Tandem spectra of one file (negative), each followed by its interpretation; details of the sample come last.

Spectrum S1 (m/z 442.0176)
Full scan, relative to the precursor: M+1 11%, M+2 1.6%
78.959[100] <O3P- metaphosphate>
150.042[18] <C5H4N5O- from *n1cnc2c(=O)nc(N)[nH]c21>
158.926[27]
344.042[7]
424.006[4] <C10H12N5O10P2->
Identity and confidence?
[M-H]- of Guanosine diphosphate (C10H15N5O11P2); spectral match. Nc1nc(=O)c2ncn(C3OC(COP(=O)(O)OP(=O)(O)O)C(O)C3O)c2[nH]1. Retention time: 14.6 min. Collision energy 77.

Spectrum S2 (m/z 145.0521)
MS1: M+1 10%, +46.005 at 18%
64.020[8] <C4H2N->
77.015[12] <C4HN2->
79.976[7]
118.041[100] <C6H4N3->
145.052[51] <C7H5N4- (precursor)>
Best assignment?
Likely formula C7H6N4 ([M-H]-, ion C7H5N4-). Retention time: 18.9 min. Collision energy 77.

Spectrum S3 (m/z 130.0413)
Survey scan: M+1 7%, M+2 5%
41.014[4]
48.043[3]
64.007[10] <C3N2-•>
65.015[27] <C3HN2->
89.015[8]
103.030[5]
130.041[100] <C7H4N3- (precursor)>
Best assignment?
The ion is C7H4N3-. Retention time: 19.4 min. Collision energy 77.

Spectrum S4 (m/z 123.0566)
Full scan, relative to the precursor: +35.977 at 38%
40.019[18] <C2H2N->
41.015[14]
41.999[9] <CNO->
58.030[29] <C2H4NO->
65.015[10] <C3HN2->
81.046[84] <C4H5N2->
82.030[37] <C4H4NO->
123.057[100] <C6H7N2O- (precursor)>
Annotation?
The ion is C6H7N2O-. Retention time: 19.9 min. Collision energy 77.

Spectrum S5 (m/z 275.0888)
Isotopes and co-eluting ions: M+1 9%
99.926[40]
102.056[38] <C4H8NO2->
116.929[61]
128.036[100] <C5H6NO3->
146.046[72] <C5H8NO4->
Which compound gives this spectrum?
The ion is C10H15N2O7-. Retention time: 14.1 min. Collision energy 77.

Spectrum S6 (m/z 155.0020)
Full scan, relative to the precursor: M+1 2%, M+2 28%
65.964[22]
76.970[100] <CHO2S->
82.046[18]
Which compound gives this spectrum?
The ion is C3H7O5S-. Retention time: 17.7 min. Collision energy 77.
Chance of each structure for C3H8O5S [M-H]-: methyl 2,2-dihydroxyethanesulfonate, COS(=O)(=O)CC(O)O: 0.14; 2-hydroxypropan-2-yl hydrogen sulfate, CC(C)(O)OS(=O)(=O)O: 0.03; 2,3-dihydroxypropyl hydrogen sulfite, O=S(O)OCC(O)CO: 0.03; none of these: 0.80

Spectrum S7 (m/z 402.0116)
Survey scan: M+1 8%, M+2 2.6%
78.959[100] <O3P- metaphosphate>
110.036[5] <C4H4N3O- from *n1ccc(=N)nc1O>
158.926[20]
384.002[4]
402.012[3] <C9H14N3O11P2- (precursor)>
What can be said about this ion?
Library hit: Cytidine 5'-diphosphate; C9H15N3O11P2; [M-H]-; N=c1ccn(C2OC(COP(=O)(O)OP(=O)(O)O)C(O)C2O)c(O)n1. Retention time: 14.1 min. Collision energy 77.

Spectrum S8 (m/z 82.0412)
40.019[56] <C2H2N->
41.015[100]
82.041[96] <C3H4N3- (precursor)>
Best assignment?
The ion is C3H4N3-. Retention time: 19.5 min. Collision energy 77.

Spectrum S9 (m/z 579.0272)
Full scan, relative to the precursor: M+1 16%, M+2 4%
78.959[100] <O3P->
96.970[6] <H2O4P->
111.020[12] <C4H3N2O2->
158.925[30]
254.993[4]
272.958[7]
305.019[4] <C7H15O9P2->
323.028[8] <C9H12N2O9P->
384.987[6]
402.995[23] <C9H13N2O12P2->
Annotation?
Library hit: Uridine 5'-diphosphoglucuronic acid; C15H22N2O18P2; [M-H]-; O=C(O)C1OC(OP(=O)(O)OP(=O)(O)OCC2OC(n3ccc(O)nc3=O)C(O)C2O)C(O)C(O)C1O. No standard was run, so an isomer is possible. Retention time: 14.8 min. Collision energy 77.

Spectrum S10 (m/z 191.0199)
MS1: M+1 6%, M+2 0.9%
51.009[6]
57.035[9] <C3H5O->
72.980[5]
85.030[32] <C4H5O2->
87.009[65] <C3H3O3->
111.009[100] <C5H3O3->
129.020[8] <C5H5O4->
191.022[8] <C6H7O7- (precursor)>
Annotation?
C6H8O7, seen as [M-H]-. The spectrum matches Citric acid, O=C(O)CC(O)(CC(=O)O)C(=O)O (MSI level 2). Retention time: 15.1 min. Collision energy 77.

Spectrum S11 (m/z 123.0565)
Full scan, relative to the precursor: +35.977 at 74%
40.019[24] <C2H2N->
41.015[21]
41.999[33] <CNO->
58.030[59] <C2H4NO->
75.015[14]
81.046[100] <C4H5N2->
82.030[41] <C4H4NO->
123.056[82] <C6H7N2O- (precursor)>
Best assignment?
Likely formula C6H8N2O ([M-H]-, ion C6H7N2O-). Retention time: 19.4 min. Collision energy 77.
Chance of each structure for C6H8N2O [M-H]-: 2-methyl-4-methylidene-1H-pyrimidin-6-one, C=C1CC(=O)NC(C)=N1: 0.15; N-[(E)-1-cyanoprop-1-en-2-yl]acetamide, CC(=O)NC(C)=CC#N: 0.15; N-(2H-pyrrol-5-yl)acetamide, CC(=O)NC1=NCC=C1: 0.15; none of these: 0.55

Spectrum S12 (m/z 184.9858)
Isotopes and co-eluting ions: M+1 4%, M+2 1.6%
66.018[4]
75.958[4]
78.959[100] <O3P->
96.970[70] <H2O4P->
101.084[5]
107.983[4]
184.985[5] <C3H6O7P- (precursor)>
Annotation?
Likely formula C3H7O7P ([M-H]-, ion C3H6O7P-). Retention time: 15.2 min. Collision energy 77.
Chance of each structure for C3H7O7P [M-H]-: 3-phosphoglyceric acid, O=C(O)C(O)COP(=O)(O)O: 0.30; 2-phosphoglyceric acid, O=C(O)C(CO)OP(=O)(O)O: 0.30; phosphono 2,3-dihydroxypropanoate, O=C(OP(=O)(O)O)C(O)CO: 0.09; none of these: 0.31

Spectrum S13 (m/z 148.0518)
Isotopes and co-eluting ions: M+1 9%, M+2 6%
41.015[21]
65.015[69] <C3HN2->
79.030[20] <C4H3N2->
103.957[65]
106.042[46] <C5H4N3->
121.042[23] <C6H5N2O->
148.051[100] <C7H6N3O- (precursor)>
Identity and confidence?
Likely formula C7H7N3O ([M-H]-, ion C7H6N3O-). Retention time: 19.7 min. Collision energy 77.
Chance of each structure for C7H7N3O [M-H]-: 5-methyl-1H-pyrazolo[1,5-a]pyrimidin-7-one, Cc1cc(=O)n2[nH]ccc2n1: 0.10; 4-amino-6-methyl-2-oxo-1H-pyridine-3-carbonitrile, Cc1cc(N)c(C#N)c(=O)[nH]1: 0.03; none of these: 0.87

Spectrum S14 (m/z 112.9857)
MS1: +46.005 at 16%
40.938[13]
49.019[15]
68.996[100] <CF3->
112.985[16] <C2F3O2- (precursor)>
Identity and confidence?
Likely formula C2HF3O2 ([M-H]-, ion C2F3O2-). Likely class: Carboxylic acids and derivatives. Retention time: 15.8 min. Collision energy 77.
Chance of each structure for C2HF3O2 [M-H]-: Trifluoroacetic acid, O=C(O)C(F)(F)F: 0.49; 2,2-difluoro-2-hydroxyacetyl fluoride, O=C(F)C(O)(F)F: 0.11; 3,3,4-trifluorodioxetane, FC1OOC1(F)F: 0.04; none of these: 0.36

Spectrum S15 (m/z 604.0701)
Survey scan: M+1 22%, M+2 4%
78.959[100] <O3P->
80.926[4]
96.970[10] <H2O4P->
150.042[8]
158.925[21]
272.958[5]
320.978[7]
344.041[7]
424.007[17] <C10H12N5O10P2->
430.959[5]
442.020[9] <C15H14N3O9P2->
568.389[4]
599.339[4]
604.067[5] <C16H24N5O16P2- (precursor)>
Best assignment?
[M-H]- of Guanosine diphosphate mannose (C16H25N5O16P2); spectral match. N=c1nc(O)c2ncn(C3OC(COP(=O)(O)OP(=O)(O)OC4OC(CO)C(O)C(O)C4O)C(O)C3O)c2[nH]1 No standard was run, so an isomer is possible. Retention time: 14.2 min. Collision energy 77.

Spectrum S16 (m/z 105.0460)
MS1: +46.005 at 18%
40.019[10] <C2H2N->
64.019[15] <C4H2N->
78.953[3]
105.046[100] <C6H5N2- (precursor)>
Annotation?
The ion is C6H5N2-. Retention time: 19.6 min. Collision energy 77.

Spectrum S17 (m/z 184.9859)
69.015[18]
78.959[100] <O3P->
96.970[92] <H2O4P->
111.098[15]
Best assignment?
Likely formula C3H7O7P ([M-H]-, ion C3H6O7P-). Retention time: 14.4 min. Collision energy 77.
Chance of each structure for C3H7O7P [M-H]-: 3-phosphoglyceric acid, O=C(O)C(O)COP(=O)(O)O: 0.11; 2-phosphoglyceric acid, O=C(O)C(CO)OP(=O)(O)O: 0.11; none of these: 0.78

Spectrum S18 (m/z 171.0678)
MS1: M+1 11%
64.007[15] <C3N2-•>
65.015[53] <C3HN2->
89.015[17]
105.046[19] <C6H5N2->
129.046[18] <C8H5N2->
134.866[21]
136.864[16]
144.058[46] <C8H6N3->
171.068[100] <C9H7N4- (precursor)>
Identity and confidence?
Likely formula C9H8N4 ([M-H]-, ion C9H7N4-). Retention time: 19.0 min. Collision energy 77.
Chance of each structure for C9H8N4 [M-H]-: 2,2-dimethylpropane-1,1,3,3-tetracarbonitrile, CC(C)(C(C#N)C#N)C(C#N)C#N: 0.07; 2-ethylpropane-1,1,3,3-tetracarbonitrile, CCC(C(C#N)C#N)C(C#N)C#N: 0.07; 2-amino-4,6-dimethylpyridine-3,5-dicarbonitrile, Cc1nc(N)c(C#N)c(C)c1C#N: 0.06; 3,3-bis(cyanomethyl)pentanedinitrile, N#CCC(CC#N)(CC#N)CC#N: 0.03; none of these: 0.77

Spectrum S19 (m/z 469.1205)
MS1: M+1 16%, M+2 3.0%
81.035[4] <C5H5O->
85.030[5] <C4H5O2->
99.045[37] <C5H7O2->
113.025[7] <C5H5O3->
125.025[100] <C6H5O3->
143.035[17] <C6H7O4->
187.025[35] <C7H7O6->
219.995[3]
366.927[4]
452.542[4]
Which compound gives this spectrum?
Tentative composition C17H25O15-. Likely class: Organooxygen compounds. Retention time: 13.9 min. Collision energy 77.

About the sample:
Organism or sample type: Escherichia coli
Mass spectrometer: Thermo Orbitrap Exploris 240
This injection: time: 2 h; material: bacterial cell pellet; strain: clinical isolate; dose: 4x MIC
Data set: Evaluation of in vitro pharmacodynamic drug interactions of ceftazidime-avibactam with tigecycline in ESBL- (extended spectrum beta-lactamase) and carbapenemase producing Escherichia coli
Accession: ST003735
